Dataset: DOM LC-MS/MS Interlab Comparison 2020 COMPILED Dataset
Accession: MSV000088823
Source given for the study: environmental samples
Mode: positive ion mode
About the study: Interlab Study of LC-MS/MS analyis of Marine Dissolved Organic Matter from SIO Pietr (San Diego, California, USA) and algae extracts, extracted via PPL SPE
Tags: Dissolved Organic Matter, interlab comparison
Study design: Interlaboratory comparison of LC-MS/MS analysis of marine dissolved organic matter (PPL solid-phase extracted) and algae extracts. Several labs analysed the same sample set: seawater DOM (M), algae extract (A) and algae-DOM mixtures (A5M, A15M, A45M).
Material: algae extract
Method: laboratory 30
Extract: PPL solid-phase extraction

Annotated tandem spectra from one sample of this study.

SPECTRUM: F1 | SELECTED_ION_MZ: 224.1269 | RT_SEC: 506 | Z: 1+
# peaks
1. 58.0651;9 = C3H8N+
2. 60.0807;6 = C3H10N+
3. 79.0538;7 = C6H7+
4. 91.0536;2 = C7H7+
5. 93.0693;23 = C7H9+
6. 119.0483;2 = C8H7O+
7. 121.0640;18 = C8H9O+
8. 165.0536;42 = C9H9O3+ (loss of C3H9N)
9. 200.9712;2
10. 224.1267;100 = C12H18NO3+ precursor
Call: Composition C12H18NO3+; not identified further. Estimated probability 1.00.

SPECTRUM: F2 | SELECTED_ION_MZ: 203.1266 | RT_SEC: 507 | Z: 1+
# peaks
1. 55.0543;14 = C4H7+
2. 67.0540;8 = C5H7+
3. 69.0332;6 = C4H5O+
4. 79.0538;5 = C6H7+
5. 81.0695;6 = C6H9+
6. 83.0850;23 = C6H11+
7. 93.0694;7 = C7H9+
8. 97.1007;78 = C7H13+
9. 107.0849;26 = C8H11+ (loss of C2H8O4)
10. 125.0954;100 = C8H13O+ (loss of C2H6O3)
11. 135.0797;18 = C9H11O+ (loss of CH8O3)
12. 153.0901;14 = C9H13O2+ (loss of CH6O2)
13. 157.1214;7 = C9H17O2+ (loss of CH2O2)
14. 203.1265;29 = C10H19O4+ precursor
Call: Composition C10H19O4+; not identified further. Possibly formed in the source. Estimated probability 1.00.

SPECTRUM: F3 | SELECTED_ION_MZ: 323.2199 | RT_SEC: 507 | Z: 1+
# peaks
1. 81.0694;44 = C6H9+
2. 93.0693;10 = C7H9+
3. 95.0850;9 = C7H11+
4. 105.0693;8 = C8H9+
5. 107.0849;10 = C8H11+
6. 109.0642;40 = C7H9O+
7. 119.0849;26 = C9H11+
8. 121.1004;10 = C9H13+
9. 131.0848;9 = C10H11+
10. 133.1004;15 = C10H13+
11. 161.0952;20 = C11H13O+
12. 173.1315;10 = C13H17+
13. 245.1887;15 = C17H25O+ (loss of C2H6O3)
14. 255.1728;9 = C18H23O+ (loss of CH8O3)
15. 273.1834;100 = C18H25O2+ (loss of CH6O2)
16. 291.1935;29 = C18H27O3+ (loss of CH4O)
17. 305.2100;11 = C19H29O3+ (loss of H2O)
18. 323.2195;29 = C19H31O4+ precursor
Call: Composition C19H31O4+; not identified further. Estimated probability 1.00.

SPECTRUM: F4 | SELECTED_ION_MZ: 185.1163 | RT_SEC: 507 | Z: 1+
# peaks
1. 55.0179;5 = C3H3O+
2. 55.0543;51 = C4H7+
3. 67.0540;14 = C5H7+
4. 69.0332;8 = C4H5O+
5. 69.0696;10 = C5H9+
6. 79.0538;18 = C6H7+
7. 81.0694;14 = C6H9+
8. 83.0850;45 = C6H11+
9. 93.0694;9 = C7H9+ (loss of C3H8O3)
10. 97.1006;100 = C7H13+ (loss of C3H4O3)
11. 107.0849;32 = C8H11+ (loss of C2H6O3)
12. 125.0954;50 = C8H13O+ (loss of C2H4O2)
13. 135.0797;8 = C9H11O+ (loss of CH6O2)
Call: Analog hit: Azelaic acid | O=C(O)CCCCCCCC(=O)O | [M+H-H2O]+ | delta +14.0157 | +CH2. 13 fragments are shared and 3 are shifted. Ion formula C10H17O3+. Most simply one more CH2 (methylated form or homolog), position undetermined. The link is tentative.

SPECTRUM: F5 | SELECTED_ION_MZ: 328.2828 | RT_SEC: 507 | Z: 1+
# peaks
1. 100.1115;100 = C6H14N+
2. 114.1271;62 = C7H16N+
3. 182.1530;11 = C11H20NO+
4. 214.1788;32 = C12H24NO2+
5. 328.2855;8 = C19H38NO3+ precursor
Call: Composition C19H38NO3+; not identified further. Estimated probability 0.98.

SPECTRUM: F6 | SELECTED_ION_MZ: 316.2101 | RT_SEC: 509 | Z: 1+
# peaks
1. 81.0694;15 = C6H9+
2. 93.0692;7 = C7H9+
3. 95.0850;15 = C7H11+
4. 107.0848;14 = C8H11+
5. 119.0849;7 = C9H11+
6. 121.1004;7 = C9H13+
7. 137.0591;42 = C8H9O2+
8. 147.1160;6 = C11H15+
9. 185.1309;7 = C14H17+
10. 203.1417;22 = C14H19O+
11. 213.1263;7 = C15H17O+
12. 221.1523;44 = C14H21O2+ (loss of C2H9NO3)
13. 231.1356;26
14. 249.1470;100 = C15H21O3+ (loss of CH9NO2)
15. 263.1626;7 = C16H23O3+ (loss of 2 H2O + NH3)
16. 267.1577;88 = C15H23O4+ (loss of CH7NO)
17. 281.1731;19 = C16H25O4+ (loss of H2O + NH3)
18. 285.1685;30 = C15H25O5+ (loss of CH5N)
Call: Likely formula C16H26O5 ([M+NH4]+, ion C16H30NO5+). Estimated probability 0.95.
Possible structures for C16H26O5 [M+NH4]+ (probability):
  10% 9-(2-methoxy-3,4-dimethyl-5-oxofuran-2-yl)nonanoic acid, COC1(CCCCCCCCC(=O)O)OC(=O)C(C)=C1C (in silico)
  90% other

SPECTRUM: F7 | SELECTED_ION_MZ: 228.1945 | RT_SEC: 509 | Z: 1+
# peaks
1. 55.0542;15 = C4H7+
2. 67.0539;24 = C5H7+
3. 69.0696;21 = C5H9+
4. 81.0694;42 = C6H9+
5. 83.0850;45 = C6H11+
6. 93.0693;11 = C7H9+
7. 95.0850;100 = C7H11+
8. 97.1006;32 = C7H13+
9. 109.1006;71 = C8H13+
10. 111.0797;12 = C7H11O+
11. 119.0849;16 = C9H11+
12. 130.1220;22 = C7H16NO+ (loss of C6H10O)
13. 133.1005;18 = C10H13+ (loss of C3H13NO2)
14. 151.1474;11 = C11H19+ (loss of C2H7NO2)
15. 175.1472;68 = C13H19+ (loss of 2 H2O + NH3)
16. 193.1577;35 = C13H21O+ (loss of H2O + NH3)
17. 211.1679;12 = C13H23O2+ (loss of NH3)
18. 228.1950;14 = C13H26NO2+ precursor
Call: Composition C13H26NO2+; not identified further. Likely class: Fatty Acyls. Estimated probability 1.00.

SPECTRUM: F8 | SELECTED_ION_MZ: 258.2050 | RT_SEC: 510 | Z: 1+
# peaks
1. 81.0694;8 = C6H9+
2. 83.0850;8 = C6H11+
3. 95.0849;7 = C7H11+
4. 97.1006;6 = C7H13+
5. 107.0850;7 = C8H11+
6. 121.1005;5 = C9H13+
7. 163.1471;18 = C12H19+ (loss of C2H9NO3)
8. 173.1314;8 = C13H17+ (loss of CH11NO3)
9. 180.1736;19 = C12H22N+ (loss of C2H6O3)
10. 181.1576;11 = C12H21O+ (loss of C2H7NO2)
11. 198.1841;5 = C12H24NO+ (loss of C2H4O2)
12. 208.1685;5 = C13H22NO+ (loss of CH6O2)
13. 226.1787;100 = C13H24NO2+ (loss of CH4O)
Call: Composition C14H28NO3+; not identified further. Estimated probability 1.00.

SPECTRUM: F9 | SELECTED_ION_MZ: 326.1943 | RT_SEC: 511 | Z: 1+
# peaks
1. 178.1580;5 = C12H20N+
2. 206.1528;100 = C13H20NO+
3. 234.1474;25 = C14H20NO2+ (loss of C3H8O3)
4. 266.1735;60 = C15H24NO3+ (loss of C2H4O2)
5. 294.1683;6 = C16H24NO4+ (loss of CH4O)
6. 326.1958;8 = C17H28NO5+ precursor
Call: Composition C17H28NO5+; not identified further. Likely class: Carboxylic acids and derivatives. Estimated probability 0.98.

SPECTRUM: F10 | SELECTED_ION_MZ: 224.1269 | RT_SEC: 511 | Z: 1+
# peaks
1. 58.0651;9 = C3H8N+
2. 60.0807;6 = C3H10N+
3. 79.0538;7 = C6H7+
4. 91.0537;2 = C7H7+
5. 93.0694;23 = C7H9+
6. 119.0485;2 = C8H7O+
7. 121.0641;18 = C8H9O+
8. 165.0537;40 = C9H9O3+ (loss of C3H9N)
9. 200.9711;2
10. 210.1113;3 = C11H16NO3+ (loss of CH2)
11. 224.1268;100 = C12H18NO3+ precursor
Call: Composition C12H18NO3+; not identified further. Estimated probability 1.00.

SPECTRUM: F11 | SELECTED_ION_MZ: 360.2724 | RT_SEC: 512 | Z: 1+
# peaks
1. 81.0694;33 = C6H9+
2. 93.0694;25 = C7H9+
3. 95.0849;22 = C7H11+
4. 99.0799;30 = C6H11O+
5. 105.0693;23 = C8H9+
6. 107.0849;36 = C8H11+
7. 123.0797;53 = C8H11O+
8. 125.0952;20 = C8H13O+
9. 135.0797;35 = C9H11O+
10. 151.0745;75 = C9H11O2+
11. 151.1105;21 = C10H15O+
12. 153.0902;35 = C9H13O2+
13. 185.1164;30 = C10H17O3+
14. 257.1888;21 = C18H25O+
15. 275.1990;62 = C18H27O2+ (loss of CH11NO3)
16. 293.2092;33 = C18H29O3+ (loss of CH9NO2)
17. 307.2249;100 = C19H31O3+ (loss of 2 H2O + NH3)
18. 342.2774;46
Call: Likely formula C19H34O5 ([M+NH4]+, ion C19H38NO5+). Likely class: Fatty Acyls. Estimated probability 0.95.

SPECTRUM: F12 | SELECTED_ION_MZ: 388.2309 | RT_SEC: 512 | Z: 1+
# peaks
1. 67.0540;37 = C5H7+
2. 81.0694;20 = C6H9+
3. 95.0485;26 = C6H7O+
4. 95.0850;18 = C7H11+
5. 97.1007;30 = C7H13+
6. 105.0694;47 = C8H9+
7. 107.0850;20 = C8H11+
8. 109.0642;29 = C7H9O+
9. 113.0590;19 = C6H9O2+
10. 123.0797;41 = C8H11O+
11. 125.0954;44 = C8H13O+
12. 151.0745;100 = C9H11O2+
13. 153.0901;16 = C9H13O2+
14. 203.1266;71 = C10H19O4+
15. 216.1216;19 = C10H18NO4+
16. 227.1258;24 = C12H19O4+
17. 303.1574;22 = C18H23O4+ (loss of CH11NO3)
18. 335.1830;17 = C19H27O5+ (loss of 2 H2O + NH3)
Call: Likely formula C19H30O7 ([M+NH4]+, ion C19H34NO7+). Estimated probability 0.99.
